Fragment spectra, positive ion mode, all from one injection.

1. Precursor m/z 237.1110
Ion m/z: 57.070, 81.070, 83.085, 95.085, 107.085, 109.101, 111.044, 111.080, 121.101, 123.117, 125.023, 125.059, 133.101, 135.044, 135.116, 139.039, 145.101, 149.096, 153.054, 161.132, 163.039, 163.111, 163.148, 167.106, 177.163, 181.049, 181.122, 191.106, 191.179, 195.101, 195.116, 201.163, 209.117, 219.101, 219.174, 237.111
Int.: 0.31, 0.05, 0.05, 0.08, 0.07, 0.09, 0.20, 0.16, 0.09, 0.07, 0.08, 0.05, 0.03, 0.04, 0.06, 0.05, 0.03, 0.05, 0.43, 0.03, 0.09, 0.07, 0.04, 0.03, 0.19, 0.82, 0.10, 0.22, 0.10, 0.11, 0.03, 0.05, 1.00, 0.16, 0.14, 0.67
ann: C4H9+, C6H9+, C6H11+, C7H11+, C8H11+, C8H13+, C6H7O2+, C7H11O+, C9H13+, C9H15+, C6H5O3+, C7H9O2+, -, -, C10H15+, C7H7O3+ (loss of C6H10O), -, C10H13O+ (loss of C3H4O3), C8H9O3+ (loss of C5H8O), -, C9H7O3+ (loss of C4H10O), C11H15O+ (loss of C2H2O3), -, -, -, C9H9O4+ (loss of C4H8), C11H17O2+ (loss of C2O2), C12H15O2+ (loss of CH2O2), -, C11H15O3+ (loss of C2H2O), -, -, C12H17O3+ (loss of CO), C13H15O3+ (loss of H2O), -, precursor
Result: Ion formula C13H17O4+; adduct and structure open. Confidence 0.99. Elutes at 1121 s.

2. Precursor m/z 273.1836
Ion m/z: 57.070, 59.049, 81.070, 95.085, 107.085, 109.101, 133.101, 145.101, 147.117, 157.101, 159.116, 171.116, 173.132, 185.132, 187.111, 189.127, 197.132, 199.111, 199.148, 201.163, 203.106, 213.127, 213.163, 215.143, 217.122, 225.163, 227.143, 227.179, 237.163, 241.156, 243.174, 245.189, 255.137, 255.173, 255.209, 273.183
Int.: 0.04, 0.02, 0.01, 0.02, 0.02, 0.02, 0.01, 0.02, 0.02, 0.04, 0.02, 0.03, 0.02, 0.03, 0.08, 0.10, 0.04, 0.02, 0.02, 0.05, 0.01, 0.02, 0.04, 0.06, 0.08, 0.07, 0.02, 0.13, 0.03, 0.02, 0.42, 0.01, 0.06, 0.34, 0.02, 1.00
ann: C4H9+, C3H7O+, -, C7H11+, C8H11+, -, -, C11H13+, -, C12H13+, C12H15+, C13H15+, C13H17+, C14H17+ (loss of C4H8O2), C13H15O+ (loss of C5H10O), C13H17O+ (loss of C5H8O), C15H17+ (loss of C3H8O2), C14H15O+ (loss of C4H10O), C15H19+ (loss of C3H6O2), C15H21+ (loss of C3H4O2), -, C15H17O+ (loss of C3H8O), C16H21+ (loss of C2H4O2), C15H19O+ (loss of C3H6O), C14H17O2+ (loss of C4H8), C17H21+ (loss of CH4O2), C16H19O+ (loss of C2H6O), C17H23+ (loss of CH2O2), C18H21+ (loss of 2 H2O), -, C17H23O+ (loss of CH2O), -, -, C18H23O+ (loss of H2O), -, precursor
Result: Ion formula C18H25O2+; adduct and structure open. Confidence 1.00. Elutes at 1122 s.

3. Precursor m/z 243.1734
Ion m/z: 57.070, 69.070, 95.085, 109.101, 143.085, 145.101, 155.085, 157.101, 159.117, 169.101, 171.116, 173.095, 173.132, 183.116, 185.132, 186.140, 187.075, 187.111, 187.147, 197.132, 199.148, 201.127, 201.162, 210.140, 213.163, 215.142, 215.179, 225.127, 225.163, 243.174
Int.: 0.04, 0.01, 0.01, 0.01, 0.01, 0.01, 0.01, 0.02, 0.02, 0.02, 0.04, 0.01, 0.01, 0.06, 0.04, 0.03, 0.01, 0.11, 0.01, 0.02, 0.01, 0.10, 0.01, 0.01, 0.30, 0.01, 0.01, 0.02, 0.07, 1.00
ann: C4H9+, -, -, -, C11H11+, -, -, C12H13+ (loss of C5H10O), C12H15+ (loss of C5H8O), C13H13+ (loss of C4H10O), C13H15+ (loss of C4H8O), C12H13O+ (loss of C5H10), C13H17+ (loss of C4H6O), C14H15+ (loss of C3H8O), C14H17+ (loss of C3H6O), -, -, C13H15O+ (loss of C4H8), C14H19+ (loss of C3H4O), C15H17+ (loss of C2H6O), -, C14H17O+ (loss of C3H6), -, -, C16H21+ (loss of CH2O), -, -, -, C17H21+ (loss of H2O), precursor
Result: Ion formula C17H23O+; adduct and structure open. Confidence 1.00. Elutes at 1126 s.

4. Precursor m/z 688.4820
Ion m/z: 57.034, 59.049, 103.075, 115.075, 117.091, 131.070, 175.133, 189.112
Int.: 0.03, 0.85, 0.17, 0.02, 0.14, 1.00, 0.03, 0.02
ann: -, C3H7O+, C5H11O2+, -, C6H13O2+, C6H11O3+, -, -
Result: Likely formula C33H66O13 ([M+NH4]+, ion C33H70NO13+). Likely class: Organooxygen compounds. Confidence 0.96. Elutes at 1119 s.
Ranked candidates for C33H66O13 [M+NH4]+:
- CC(O)COC(C)COC(C)COC(C)COC(C)COC(C)COC(C)COC(C)COC(C)COC(C)COC(C)C(=O)O (in silico): 0.10
- CC(O)COC(C)COC(C)COC(C)COC(C)COC(C)COC(C)COC(C)COC(C)COC(C)COCCC(=O)O: 0.08
- other: 0.82

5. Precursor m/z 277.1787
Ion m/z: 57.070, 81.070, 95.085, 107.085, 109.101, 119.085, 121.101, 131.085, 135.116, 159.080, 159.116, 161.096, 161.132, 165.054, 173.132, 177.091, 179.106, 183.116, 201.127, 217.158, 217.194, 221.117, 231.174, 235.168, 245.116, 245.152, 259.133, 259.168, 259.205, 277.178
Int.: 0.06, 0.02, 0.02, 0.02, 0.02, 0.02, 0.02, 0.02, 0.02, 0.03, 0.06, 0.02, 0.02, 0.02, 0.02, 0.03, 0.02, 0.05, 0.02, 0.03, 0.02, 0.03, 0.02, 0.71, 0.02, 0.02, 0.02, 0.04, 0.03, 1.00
ann: C4H9+, -, -, -, -, -, -, -, -, -, C12H15+, -, -, -, -, -, -, C14H15+ (loss of C3H10O3), -, C15H21O+ (loss of C2H4O2), -, -, -, C15H23O2+ (loss of C2H2O), -, -, -, C17H23O2+ (loss of H2O), -, precursor
Result: Ion formula C17H25O3+; adduct and structure open. Confidence 0.99. Elutes at 1129 s.

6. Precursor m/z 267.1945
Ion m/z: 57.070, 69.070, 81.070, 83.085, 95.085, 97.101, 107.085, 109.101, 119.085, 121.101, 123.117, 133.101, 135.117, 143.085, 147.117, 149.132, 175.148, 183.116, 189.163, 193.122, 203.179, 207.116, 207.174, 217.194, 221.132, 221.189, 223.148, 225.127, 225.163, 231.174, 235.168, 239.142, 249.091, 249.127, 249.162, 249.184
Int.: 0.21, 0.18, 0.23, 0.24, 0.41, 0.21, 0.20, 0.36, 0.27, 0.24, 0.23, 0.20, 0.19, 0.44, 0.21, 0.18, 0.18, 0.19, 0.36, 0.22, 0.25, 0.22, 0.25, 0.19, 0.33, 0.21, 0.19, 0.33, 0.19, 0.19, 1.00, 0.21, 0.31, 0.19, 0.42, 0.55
ann: C4H9+, C5H9+, C6H9+, C6H11+, C7H11+, C7H13+, C8H11+, C8H13+, C9H11+, C9H13+, C9H15+, C10H13+, C10H15+, C11H11+, C11H15+, C11H17+, C13H19+ (loss of C3H8O3), C14H15+ (loss of C2H12O3), C14H21+ (loss of C2H6O3), C12H17O2+ (loss of C4H10O), C15H23+ (loss of CH2O2 + H2O), -, C14H23O+ (loss of C2H4O2), -, -, C15H25O+ (loss of CH2O2), -, -, -, C16H23O+ (loss of 2 H2O), C15H23O2+ (loss of CH4O), -, -, -, -, C16H25O2+ (loss of H2O)
Result: Ion formula C16H27O3+; adduct and structure open. Confidence 0.99. Elutes at 1132 s.

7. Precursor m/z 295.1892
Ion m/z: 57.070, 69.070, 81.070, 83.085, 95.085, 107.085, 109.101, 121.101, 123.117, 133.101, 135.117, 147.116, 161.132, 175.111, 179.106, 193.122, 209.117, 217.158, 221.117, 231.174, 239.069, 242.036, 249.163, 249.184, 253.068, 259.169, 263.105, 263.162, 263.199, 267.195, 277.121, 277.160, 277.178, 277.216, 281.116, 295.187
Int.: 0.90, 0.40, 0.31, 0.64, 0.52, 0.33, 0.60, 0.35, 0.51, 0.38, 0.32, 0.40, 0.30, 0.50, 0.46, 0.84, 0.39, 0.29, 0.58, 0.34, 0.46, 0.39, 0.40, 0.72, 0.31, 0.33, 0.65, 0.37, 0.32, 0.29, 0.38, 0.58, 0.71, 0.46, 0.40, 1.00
ann: C4H9+, C5H9+, C6H9+, C6H11+, C7H11+, C8H11+, C8H13+, C9H13+, C9H15+, C10H13+, C10H15+, C11H15+, C12H17+, C12H15O+, C11H15O2+, C12H17O2+, C12H17O3+ (loss of C5H10O), C15H21O+ (loss of C2H6O3), C13H17O3+ (loss of C4H10O), C16H23O+ (loss of CH2O2 + H2O), -, -, -, C16H25O2+ (loss of CH2O2), -, C17H23O2+ (loss of 2 H2O), -, -, -, C16H27O3+ (loss of CO), -, -, C17H25O3+ (loss of H2O), -, -, precursor
Result: Ion formula C17H27O4+; adduct and structure open. Confidence 0.98. Elutes at 1114 s.

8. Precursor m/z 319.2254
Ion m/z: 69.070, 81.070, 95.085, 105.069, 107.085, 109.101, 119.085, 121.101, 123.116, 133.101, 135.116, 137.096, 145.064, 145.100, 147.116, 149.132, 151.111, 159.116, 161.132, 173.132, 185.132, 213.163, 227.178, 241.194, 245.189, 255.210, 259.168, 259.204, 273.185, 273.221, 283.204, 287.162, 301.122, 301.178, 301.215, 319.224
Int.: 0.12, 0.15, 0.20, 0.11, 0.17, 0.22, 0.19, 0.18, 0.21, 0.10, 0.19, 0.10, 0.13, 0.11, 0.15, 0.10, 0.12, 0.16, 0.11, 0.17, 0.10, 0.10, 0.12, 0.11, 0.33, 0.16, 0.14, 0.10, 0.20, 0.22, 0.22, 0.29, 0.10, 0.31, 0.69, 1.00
ann: C5H9+, C6H9+, C7H11+, C8H9+, C8H11+, C8H13+, C9H11+, C9H13+, C9H15+, C10H13+, C10H15+, C9H13O+, C10H9O+, C11H13+, C11H15+, C11H17+, C10H15O+, C12H15+, C12H17+, C13H17+, C14H17+, C16H21+, C17H23+ (loss of C3H8O3), C18H25+ (loss of C2H6O3), C17H25O+ (loss of C3H6O2), C19H27+ (loss of CH2O2 + H2O), C17H23O2+ (loss of C3H8O), C18H27O+ (loss of C2H4O2), C18H25O2+ (loss of C2H6O), C19H29O+ (loss of CH2O2), C20H27O+ (loss of 2 H2O), -, -, -, C20H29O2+ (loss of H2O), precursor
Result: Ion formula C20H31O3+; adduct and structure open. Confidence 1.00. Elutes at 1114 s.

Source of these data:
Mass spectrometer: Q Exactive HF
Material: river surface water
Extract: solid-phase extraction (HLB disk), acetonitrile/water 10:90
Method: LC-HRMS Q Exactive HF, positive mode
Setting: river, Luxembourg monitoring
Data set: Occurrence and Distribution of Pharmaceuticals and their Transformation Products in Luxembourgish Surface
